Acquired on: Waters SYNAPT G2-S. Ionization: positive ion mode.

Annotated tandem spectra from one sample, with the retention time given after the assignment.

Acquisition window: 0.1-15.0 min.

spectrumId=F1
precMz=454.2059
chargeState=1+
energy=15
278.175; 100 <C16H24NO3+>
279.177; 17
168.138; 8 <C10H18NO+>
131.049; 6 <C9H7O+>
193.086; 4 <C11H13O3+>
149.060; 4 <C9H9O2+>
260.164; 4
103.054; 4
112.076; 3
123.045; 3
Call: Likely formula C22H31NO9 ([M+H]+, ion C22H32NO9+). Eluted at 5.7 min.
Chance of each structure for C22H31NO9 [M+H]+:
  O=C(O)C1OC(Oc2cc(CCCCC(=O)N3CCCCC3)ccc2O)C(O)C(O)C1O (in silico) (0.08)
  O=C(O)C1OC(Oc2ccc(CCCCC(=O)N3CCCCC3)cc2O)C(O)C(O)C1O (in silico) (0.08)
  not listed (0.84)

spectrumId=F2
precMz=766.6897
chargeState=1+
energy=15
495.439; 100 <C31H59O4+>
493.423; 77 <C31H57O4+>
521.456; 37 <C33H61O4+>
522.457; 36
507.440; 31 <C32H59O4+>
467.407; 29 <C29H55O4+>
465.397; 27 <C29H53O4+>
509.461; 26
468.410; 26
549.489; 25 <C35H65O4+>
Call: Ion formula C47H92NO6+; adduct and structure open. Eluted at 12.5 min.

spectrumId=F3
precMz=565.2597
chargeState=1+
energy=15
389.229; 100 <C21H34NaO5+>
565.260; 46 <precursor>
390.232; 28
391.238; 3
Call: Likely formula C27H42O11 ([M+Na]+, ion C27H42NaO11+). Eluted at 6.1 min.
Chance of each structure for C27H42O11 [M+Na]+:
  Cortolone-3-glucuronide, CC12CC(OC3OC(C(=O)O)C(O)C(O)C3O)CCC1CCC1C2C(=O)CC2(C)C1CCC2(O)C(O)CO (0.21)
  CC12CCC(O)CC1CCC1C2C(O)CC2(C)C1CCC2(O)C(=O)COC1OC(C(=O)O)C(O)C(O)C1O (0.11)
  CC12CCC(OC3OC(C(=O)O)C(O)C(O)C3O)CC1CCC1C2C(O)CC2(C)C1CCC2(O)C(=O)CO (0.08)
  CC12CC(=O)C(OC3OC(C(=O)O)C(O)C(O)C3O)CC1CCC1C2C(O)CC2(C)C1CCC2(O)CCO (0.05)
  not listed (0.55)

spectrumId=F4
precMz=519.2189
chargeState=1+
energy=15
343.188; 100 <C19H28NaO4+>
519.218; 39 <precursor>
344.191; 24
199.022; 13 <C6H8NaO6+>
345.193; 5
Call: Likely formula C25H36O10 ([M+Na]+, ion C25H36NaO10+). Eluted at 5.8 min.

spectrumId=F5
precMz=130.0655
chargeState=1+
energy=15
130.066; 100 <precursor>
103.055; 26 <C8H7+ (HCN lost)>
104.059; 12
102.047; 7
115.054; 3
Call: Ion formula C9H8N+; adduct and structure open. Eluted at 3.6 min.

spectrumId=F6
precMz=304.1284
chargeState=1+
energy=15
130.066; 100 <C9H8N+>
158.061; 13 <C10H8NO+>
131.069; 9
131.050; 7 <C9H7O+>
103.054; 6 <C8H7+>
213.103; 5 <C13H13N2O+ (C2H5NO3 lost)>
137.057; 5 <C3H9N2O4+>
124.008; 4
144.104; 4
161.996; 4
Call: Likely formula C15H17N3O4 ([M+H]+, ion C15H18N3O4+). Class: Carboxylic acids and derivatives. Eluted at 2.4 min.
Chance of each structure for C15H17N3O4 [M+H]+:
  indol-3-ylacetylglutamine, NC(=O)CCC(NC(=O)Cc1c[nH]c2ccccc12)C(=O)O (0.19)
  NC(=O)C(CCC(=O)O)NC(=O)Cc1c[nH]c2ccccc12 (in silico) (0.03)
  not listed (0.78)

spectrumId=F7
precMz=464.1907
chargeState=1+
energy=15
203.070; 100 <C12H11O3+>
288.159; 58 <C17H22NO3+>
137.060; 15 <C8H9O2+>
204.074; 13
289.162; 11
171.044; 9 <C11H7O2+>
115.055; 7 <C9H7+>
143.049; 7 <C10H7O+>
160.052; 7
175.075; 5 <C11H11O2+>
Call: Likely formula C23H29NO9 ([M+H]+, ion C23H30NO9+). Eluted at 5.8 min.
Chance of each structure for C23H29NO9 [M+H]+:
  COc1cc(C=CC=CC(=O)N2CCCCC2)ccc1OC1OC(C(=O)O)C(O)C(O)C1O (in silico) (0.21)
  COc1ccc(C=CC=CC(=O)N2CCCCC2)cc1OC1OC(C(=O)O)C(O)C(O)C1O (in silico) (0.03)
  not listed (0.76)

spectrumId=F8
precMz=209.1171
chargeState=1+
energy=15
135.044; 100 <C8H7O2+ (C4H10O lost)>
153.056; 71 <C8H9O3+ (C4H8 lost)>
139.039; 33 <C7H7O3+ (C5H10 lost)>
209.118; 21 <precursor>
153.051; 16
107.050; 15 <C7H7O+>
154.058; 12
121.029; 8 <C7H5O2+ (C5H12O lost)>
142.076; 6
108.079; 5
Call: Ion formula C12H17O3+; adduct and structure open. Eluted at 6.9 min.

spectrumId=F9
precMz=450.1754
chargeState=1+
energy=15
274.143; 100 <C16H20NO3+>
189.055; 65 <C11H9O3+>
450.176; 27 <precursor>
275.146; 16
161.059; 15 <C10H9O2+>
190.059; 14
147.044; 10 <C9H7O2+>
133.064; 8 <C9H9O+>
143.050; 8 <C10H7O+>
276.156; 6
Call: Likely formula C22H27NO9 ([M+H]+, ion C22H28NO9+). Eluted at 4.9 min.
Chance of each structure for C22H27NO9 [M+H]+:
  O=C(O)C1OC(Oc2cc(C=CC=CC(=O)N3CCCCC3)ccc2O)C(O)C(O)C1O (0.17)
  O=C(O)C1OC(Oc2ccc(C=CC=CC(=O)N3CCCCC3)cc2O)C(O)C(O)C1O (in silico) (0.06)
  not listed (0.77)

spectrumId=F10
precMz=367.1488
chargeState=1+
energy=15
156.080; 100 <C11H10N+>
170.060; 82 <C11H8NO+>
184.076; 78 <C12H10NO+>
168.080; 77 <C12H10N+>
144.081; 65 <C10H10N+>
230.081; 60 <C13H12NO3+>
202.086; 58 <C12H12NO2+>
130.066; 58 <C9H8N+>
182.060; 58 <C12H8NO+>
160.076; 53 <C10H10NO+>
Call: [M+H]+ of C17H22N2O7. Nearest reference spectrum 1-beta-D-Glucopyranosyl-L-tryptophan, NC(Cc1cn(C2OC(CO)C(O)C(O)C2O)c2ccccc12)C(=O)O; the fit is partial, so an isomer is as likely. Eluted at 0.9 min.

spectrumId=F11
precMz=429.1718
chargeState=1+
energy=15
253.140; 100 <C12H22NaO4+>
254.144; 21
429.172; 11 <precursor>
255.150; 3
Call: Ion formula C18H30NaO10+; adduct and structure open. Eluted at 4.3 min.

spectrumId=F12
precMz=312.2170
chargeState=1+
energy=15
312.217; 100 <precursor>
123.117; 74 <C9H15+>
253.144; 21 <C14H21O4+ (C3H9N lost)>
144.102; 15 <C7H14NO2+>
151.112; 9 <C10H15O+>
124.121; 9
133.102; 4 <C10H13+>
254.146; 4
105.070; 2
169.122; 2
Call: Ion formula C17H30NO4+; adduct and structure open. Eluted at 6.0 min.
Chance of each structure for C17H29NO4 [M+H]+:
  CC(C)=CCCC(C)=CC(=O)OC(CC(=O)[O-])C[N+](C)(C)C (0.23)
  not listed (0.77)

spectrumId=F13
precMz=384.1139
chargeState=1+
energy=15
252.073; 100 <C9H10N5O4+ (piece *n1cnc2c(NC(CC(=O)O)C(=O)O)ncnc21)>
162.077; 58
136.062; 30 <C5H6N5+ protonated adenine>
188.057; 22 <C8H6N5O+>
148.062; 22 <C6H6N5+>
234.062; 19
192.050; 15
121.052; 10 <C5H5N4+>
119.036; 9 <C5H3N4+>
206.069; 9
Call: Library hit: S-N6-succinyladenosine; C14H17N5O8; [M+H]+; O=C(O)CC(Nc1ncnc2c1ncn2C1OC(CO)C(O)C1O)C(=O)O. Eluted at 1.7 min.

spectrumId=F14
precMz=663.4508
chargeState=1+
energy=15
495.264; 100 <C30H40O4P+>
439.201; 66 <C26H32O4P+>
551.327; 49 <C34H48O4P+>
496.266; 40
607.388; 38 <C38H56O4P+ (C4H8 lost)>
383.141; 33 <C22H24O4P+>
663.446; 28
327.077; 26 <C18H16O4P+>
552.327; 20
608.390; 15
Call: C42H63O4P, seen as [M+H]+. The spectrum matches Tris(2,4-di-tert-butylphenyl)phosphate, CC(C)(C)c1ccc(OP(=O)(Oc2ccc(C(C)(C)C)cc2C(C)(C)C)Oc2ccc(C(C)(C)C)cc2C(C)(C)C)c(C(C)(C)C)c1 (MSI level 2). Eluted at 12.4 min.

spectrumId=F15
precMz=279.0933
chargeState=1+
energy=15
201.046; 100 <C12H10OP+ (piece *P(=O)(c1ccccc1)c1ccccc1)>
133.020; 26
173.053; 22
134.099; 17
183.038; 13
171.037; 12
128.069; 12
224.093; 12
184.040; 11
195.072; 11
Call: Triphenylphosphine oxide, O=P(c1ccccc1)(c1ccccc1)c1ccccc1; C18H15OP, [M+H]+. No standard was run. Eluted at 10.8 min.
Chance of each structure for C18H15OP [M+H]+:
  Triphenylphosphine oxide, O=P(c1ccccc1)(c1ccccc1)c1ccccc1 (0.92)
  not listed (0.08)

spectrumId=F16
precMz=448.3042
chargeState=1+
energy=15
309.256; 100 <C23H33+>
355.261; 65 <C24H35O2+ (C2H7NO3 lost)>
145.101; 58 <C11H13+>
337.251; 48 <C24H33O+>
310.260; 29
201.163; 20 <C15H21+>
356.266; 20
319.241; 17 <C24H31+>
430.295; 16 <C26H40NO4+ (H2O lost)>
199.148; 15 <C15H19+>
Call: Likely formula C26H41NO5 ([M+H]+, ion C26H42NO5+). Class: Steroids and steroid derivatives. Eluted at 7.2 min.
Chance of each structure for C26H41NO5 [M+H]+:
  CC(CCC(=O)NCC(=O)O)C1CCC2C3CCC4CC(O)CCC4(C)C3CC(=O)C12C (in silico) (0.12)
  not listed (0.88)

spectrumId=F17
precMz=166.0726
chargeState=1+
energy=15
149.046; 100 <C6H5N4O+ (NH3 lost)>
166.073; 63 <precursor>
124.051; 37 <C5H6N3O+ (CH2N2 lost)>
110.036; 31 <C4H4N3O+ (C2H4N2 lost)>
141.041; 16
150.049; 14
109.075; 7
119.048; 7
149.132; 6
151.027; 6
Call: Likely formula C6H7N5O ([M+H]+, ion C6H8N5O+). Eluted at 1.0 min.
Chance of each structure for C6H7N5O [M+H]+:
  1-Methylguanine, Cn1c(N)nc2nc[nH]c2c1=O (0.28)
  7-MeG, Cn1cnc2nc(N)nc(O)c21 (0.06)
  2-amino-9-methanidyl-1,9-dihydropurin-9-ium-6-one, [CH2-][NH+]1C=Nc2c1nc(N)[nH]c2=O (0.05)
  not listed (0.61)

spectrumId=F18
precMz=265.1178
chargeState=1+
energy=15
130.050; 100 <C5H8NO3+ (piece *C(CCC(N)=O)C(=O)O)>
136.076; 14 <C8H10NO+ (piece *NC(=O)Cc1ccccc1)>
129.066; 6 <C5H9N2O2+>
131.054; 5
147.077; 3
102.055; 3
Call: Phenylacetylglutamine, NC(=O)CCC(NC(=O)Cc1ccccc1)C(=O)O; C13H16N2O4, [M+H]+. No standard was run. Class: Carboxylic acids and derivatives. Eluted at 2.3 min.
Chance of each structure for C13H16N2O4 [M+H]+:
  Phenylacetylglutamine, NC(=O)CCC(NC(=O)Cc1ccccc1)C(=O)O (0.94)
  not listed (0.06)
